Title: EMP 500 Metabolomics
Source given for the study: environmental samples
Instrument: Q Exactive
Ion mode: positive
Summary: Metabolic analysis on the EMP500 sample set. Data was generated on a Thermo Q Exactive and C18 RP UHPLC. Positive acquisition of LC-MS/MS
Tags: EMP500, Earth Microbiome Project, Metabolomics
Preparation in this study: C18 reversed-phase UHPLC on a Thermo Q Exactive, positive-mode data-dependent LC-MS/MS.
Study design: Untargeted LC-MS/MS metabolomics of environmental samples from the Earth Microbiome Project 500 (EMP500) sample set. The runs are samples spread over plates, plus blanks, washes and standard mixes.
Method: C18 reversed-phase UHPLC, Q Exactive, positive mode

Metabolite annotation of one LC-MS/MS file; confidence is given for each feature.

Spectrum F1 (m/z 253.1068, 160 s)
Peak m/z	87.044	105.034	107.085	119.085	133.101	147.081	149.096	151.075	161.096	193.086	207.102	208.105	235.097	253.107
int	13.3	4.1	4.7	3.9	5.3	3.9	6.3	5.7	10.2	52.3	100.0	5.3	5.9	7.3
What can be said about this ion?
Likely formula C13H16O5 ([M+H]+, ion C13H17O5+). (p = 0.77).
Annotated peaks: m/z 87.044 C4H7O2+; m/z 105.034 C7H5O+; m/z 107.085 C8H11+; m/z 133.101 C10H13+; m/z 149.096 C10H13O+; m/z 151.075 C9H11O2+; m/z 161.096 C11H13O+; m/z 193.086 C11H13O3+; m/z 207.102 C12H15O3+; m/z 235.097 C13H15O4+; m/z 253.107 C13H17O5+ (precursor)

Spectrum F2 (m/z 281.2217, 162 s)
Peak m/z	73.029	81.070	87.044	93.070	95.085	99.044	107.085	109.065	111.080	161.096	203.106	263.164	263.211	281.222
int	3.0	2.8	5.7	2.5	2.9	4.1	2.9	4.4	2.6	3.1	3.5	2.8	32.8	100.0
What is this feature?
Likely formula C16H28N2O2 ([M+H]+, ion C16H29N2O2+). (p = 0.73).
Annotated peaks: m/z 73.029 C3H5O2+; m/z 81.070 C6H9+; m/z 87.044 C4H7O2+; m/z 93.070 C7H9+; m/z 95.085 C7H11+; m/z 99.044 C5H7O2+; m/z 107.085 C8H11+; m/z 109.065 C7H9O+; m/z 111.080 C7H11O+; m/z 263.211 C16H27N2O+; m/z 281.222 C16H29N2O2+ (precursor)

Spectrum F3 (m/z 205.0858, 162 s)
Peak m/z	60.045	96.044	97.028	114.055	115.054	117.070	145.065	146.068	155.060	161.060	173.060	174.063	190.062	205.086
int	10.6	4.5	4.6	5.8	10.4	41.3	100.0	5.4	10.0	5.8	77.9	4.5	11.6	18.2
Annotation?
Composition C12H13O3+; not identified further. (p = 1.00).
Annotated peaks: m/z 97.028 C5H5O2+; m/z 115.054 C9H7+; m/z 117.070 C9H9+; m/z 145.065 C10H9O+; m/z 161.060 C10H9O2+; m/z 173.060 C11H9O2+; m/z 190.062 C11H10O3+•; m/z 205.086 C12H13O3+ (precursor)

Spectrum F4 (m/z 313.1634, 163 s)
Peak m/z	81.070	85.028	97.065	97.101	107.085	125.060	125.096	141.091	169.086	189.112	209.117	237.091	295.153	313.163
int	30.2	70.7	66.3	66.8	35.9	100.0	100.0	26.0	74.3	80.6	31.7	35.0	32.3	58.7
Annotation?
Composition C16H25O6+; not identified further. May be an in-source fragment. (p = 0.98).
Annotated peaks: m/z 81.070 C6H9+; m/z 85.028 C4H5O2+; m/z 97.065 C6H9O+; m/z 97.101 C7H13+; m/z 107.085 C8H11+; m/z 125.060 C7H9O2+; m/z 125.096 C8H13O+; m/z 141.091 C8H13O2+; m/z 169.086 C9H13O3+; m/z 189.112 C9H17O4+; m/z 209.117 C12H17O3+; m/z 295.153 C16H23O5+; m/z 313.163 C16H25O6+ (precursor)

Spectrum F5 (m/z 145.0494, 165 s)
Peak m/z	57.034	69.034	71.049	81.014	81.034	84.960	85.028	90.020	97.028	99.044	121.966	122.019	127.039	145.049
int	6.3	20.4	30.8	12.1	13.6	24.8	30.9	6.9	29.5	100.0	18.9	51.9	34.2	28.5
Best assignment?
Composition C6H9O4+; not identified further. (p = 1.00).
Annotated peaks: m/z 57.034 C3H5O+; m/z 69.034 C4H5O+; m/z 71.049 C4H7O+; m/z 81.034 C5H5O+; m/z 85.028 C4H5O2+; m/z 97.028 C5H5O2+; m/z 99.044 C5H7O2+; m/z 127.039 C6H7O3+; m/z 145.049 C6H9O4+ (precursor)

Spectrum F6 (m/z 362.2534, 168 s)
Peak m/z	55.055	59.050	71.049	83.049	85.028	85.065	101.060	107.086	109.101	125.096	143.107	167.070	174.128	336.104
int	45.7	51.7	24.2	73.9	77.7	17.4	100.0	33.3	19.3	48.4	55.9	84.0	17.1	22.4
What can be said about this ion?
Likely formula C18H32O6 ([M+NH4]+, ion C18H36NO6+). (p = 0.90).
Annotated peaks: m/z 55.055 C4H7+; m/z 59.050 C3H7O+; m/z 71.049 C4H7O+; m/z 83.049 C5H7O+; m/z 85.028 C4H5O2+; m/z 85.065 C5H9O+; m/z 101.060 C5H9O2+; m/z 107.086 C8H11+; m/z 109.101 C8H13+; m/z 125.096 C8H13O+; m/z 143.107 C8H15O2+; m/z 167.070 C9H11O3+; m/z 174.128 C12H16N+

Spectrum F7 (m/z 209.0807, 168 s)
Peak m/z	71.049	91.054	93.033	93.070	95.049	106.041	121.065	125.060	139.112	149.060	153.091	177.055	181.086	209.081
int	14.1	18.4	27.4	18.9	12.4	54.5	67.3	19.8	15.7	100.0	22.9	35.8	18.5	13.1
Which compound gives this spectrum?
Composition C11H13O4+; not identified further. (p = 1.00).
Annotated peaks: m/z 71.049 C4H7O+; m/z 91.054 C7H7+; m/z 93.033 C6H5O+; m/z 93.070 C7H9+; m/z 95.049 C6H7O+; m/z 106.041 C7H6O+•; m/z 121.065 C8H9O+; m/z 125.060 C7H9O2+; m/z 149.060 C9H9O2+; m/z 153.091 C9H13O2+; m/z 177.055 C10H9O3+; m/z 181.086 C10H13O3+; m/z 209.081 C11H13O4+ (precursor)

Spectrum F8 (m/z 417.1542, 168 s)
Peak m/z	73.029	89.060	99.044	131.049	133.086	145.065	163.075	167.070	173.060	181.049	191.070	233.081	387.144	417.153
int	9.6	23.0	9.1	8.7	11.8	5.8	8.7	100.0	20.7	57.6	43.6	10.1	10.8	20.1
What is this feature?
Composition C22H25O8+; not identified further. (p = 0.96).
Annotated peaks: m/z 73.029 C3H5O2+; m/z 89.060 C4H9O2+; m/z 99.044 C5H7O2+; m/z 131.049 C9H7O+; m/z 133.086 C6H13O3+; m/z 145.065 C10H9O+; m/z 163.075 C10H11O2+; m/z 167.070 C9H11O3+; m/z 173.060 C11H9O2+; m/z 181.049 C9H9O4+; m/z 191.070 C11H11O3+; m/z 233.081 C13H13O4+; m/z 387.144 C21H23O7+; m/z 417.153 C22H25O8+ (precursor)

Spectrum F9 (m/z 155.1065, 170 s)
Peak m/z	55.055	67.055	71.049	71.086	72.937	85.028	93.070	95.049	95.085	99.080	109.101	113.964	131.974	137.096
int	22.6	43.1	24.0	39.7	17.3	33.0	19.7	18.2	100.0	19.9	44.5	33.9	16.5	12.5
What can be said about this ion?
Composition C9H15O2+; not identified further. (p = 1.00).
Annotated peaks: m/z 55.055 C4H7+; m/z 67.055 C5H7+; m/z 71.049 C4H7O+; m/z 71.086 C5H11+; m/z 85.028 C4H5O2+; m/z 93.070 C7H9+; m/z 95.049 C6H7O+; m/z 95.085 C7H11+; m/z 99.080 C6H11O+; m/z 109.101 C8H13+; m/z 137.096 C9H13O+

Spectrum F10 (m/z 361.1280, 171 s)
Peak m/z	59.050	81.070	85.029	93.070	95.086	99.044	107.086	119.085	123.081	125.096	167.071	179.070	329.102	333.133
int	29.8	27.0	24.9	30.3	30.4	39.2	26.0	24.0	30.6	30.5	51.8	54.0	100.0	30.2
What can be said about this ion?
Likely formula C19H20O7 ([M+H]+, ion C19H21O7+). (p = 0.94).
Annotated peaks: m/z 59.050 C3H7O+; m/z 81.070 C6H9+; m/z 85.029 C4H5O2+; m/z 93.070 C7H9+; m/z 95.086 C7H11+; m/z 99.044 C5H7O2+; m/z 107.086 C8H11+; m/z 119.085 C9H11+; m/z 123.081 C8H11O+; m/z 125.096 C8H13O+; m/z 167.071 C9H11O3+; m/z 179.070 C10H11O3+; m/z 329.102 C18H17O6+; m/z 333.133 C18H21O6+

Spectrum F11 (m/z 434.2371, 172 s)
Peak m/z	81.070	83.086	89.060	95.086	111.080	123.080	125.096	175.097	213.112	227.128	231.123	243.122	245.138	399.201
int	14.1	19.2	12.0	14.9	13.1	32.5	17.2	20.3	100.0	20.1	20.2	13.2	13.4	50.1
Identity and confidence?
Likely formula C20H32O9 ([M+NH4]+, ion C20H36NO9+). (p = 0.97).
Annotated peaks: m/z 81.070 C6H9+; m/z 83.086 C6H11+; m/z 89.060 C4H9O2+; m/z 95.086 C7H11+; m/z 111.080 C7H11O+; m/z 123.080 C8H11O+; m/z 125.096 C8H13O+; m/z 175.097 C8H15O4+; m/z 213.112 C11H17O4+; m/z 227.128 C12H19O4+; m/z 231.123 C11H19O5+; m/z 243.122 C12H19O5+; m/z 245.138 C12H21O5+; m/z 399.201 C20H31O8+

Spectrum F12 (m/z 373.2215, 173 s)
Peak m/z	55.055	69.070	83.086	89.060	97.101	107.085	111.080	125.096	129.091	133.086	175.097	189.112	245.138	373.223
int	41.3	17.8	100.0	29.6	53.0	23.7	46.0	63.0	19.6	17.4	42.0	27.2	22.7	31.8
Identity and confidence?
Best ion formula, uncertain: C19H33O7+. (p = 0.88).
Annotated peaks: m/z 55.055 C4H7+; m/z 69.070 C5H9+; m/z 83.086 C6H11+; m/z 89.060 C4H9O2+; m/z 97.101 C7H13+; m/z 107.085 C8H11+; m/z 111.080 C7H11O+; m/z 125.096 C8H13O+; m/z 129.091 C7H13O2+; m/z 133.086 C6H13O3+; m/z 175.097 C8H15O4+; m/z 189.112 C9H17O4+; m/z 245.138 C12H21O5+; m/z 373.223 C19H33O7+ (precursor)
